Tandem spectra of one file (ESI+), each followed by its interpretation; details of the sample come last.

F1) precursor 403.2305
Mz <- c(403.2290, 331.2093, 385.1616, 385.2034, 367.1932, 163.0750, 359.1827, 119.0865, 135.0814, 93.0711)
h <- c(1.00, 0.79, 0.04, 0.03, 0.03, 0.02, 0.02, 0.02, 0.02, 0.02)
ann <- c("C18H36NaO8+ precursor", "C15H32NaO6+ (loss of C3H4O2)", NA, NA, NA, NA, NA, NA, NA, NA)
Call: Ion C18H36NaO8+, likely [M+Na]+ of C18H36O8; structure open. Confidence 0.92. Retention time: 6.8 min.
Possible structures for C18H36O8 [M+Na]+ (probability): CCC(C)COCCOCCOCCOCCOCCOCCC(=O)O 0.27; CCCCCOCCOCCOCCOCCOCCOCCC(=O)O 0.22; CC(O)COC(C)COC(C)COC(C)COC(C)COCCC(=O)O 0.05; none of these 0.46

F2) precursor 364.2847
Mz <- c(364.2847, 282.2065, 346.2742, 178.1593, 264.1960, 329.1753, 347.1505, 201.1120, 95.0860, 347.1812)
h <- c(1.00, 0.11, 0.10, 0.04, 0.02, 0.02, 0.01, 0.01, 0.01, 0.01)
ann <- c("C22H38NO3+ precursor", "C16H28NO3+ (loss of C6H10)", "C22H36NO2+ (loss of H2O)", "C12H20N+", "C16H26NO2+", NA, NA, NA, "C7H11+", NA)
Call: The ion is C22H38NO3+. Confidence 1.00. Retention time: 6.8 min.

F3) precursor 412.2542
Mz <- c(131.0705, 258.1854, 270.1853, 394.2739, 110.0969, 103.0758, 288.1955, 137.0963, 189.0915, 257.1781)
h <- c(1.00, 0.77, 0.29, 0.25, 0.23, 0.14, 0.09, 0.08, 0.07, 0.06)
ann <- c("C6H11O3+", NA, NA, NA, NA, "C5H11O2+", NA, "C9H13O+", "C12H13O2+", NA)
Call: The ion is C18H38NO9+. Class: Carboxylic acids and derivatives. This ion alone may not settle the call. Confidence 0.96. Retention time: 6.8 min.

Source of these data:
Source given for the study: environmental samples
Instrument: Q Exactive
Preparation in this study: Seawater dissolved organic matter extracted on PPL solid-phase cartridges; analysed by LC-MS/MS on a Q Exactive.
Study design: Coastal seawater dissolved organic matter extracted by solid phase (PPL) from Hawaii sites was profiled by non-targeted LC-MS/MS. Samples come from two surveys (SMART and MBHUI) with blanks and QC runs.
This injection: setting: coastal survey (SMART); material: seawater dissolved organic matter (PPL extract); extract: PPL solid phase extraction
Study: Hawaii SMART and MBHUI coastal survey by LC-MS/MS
Keywords: DOM, Hawaii, Non-targeted LC-MS/MS
Repository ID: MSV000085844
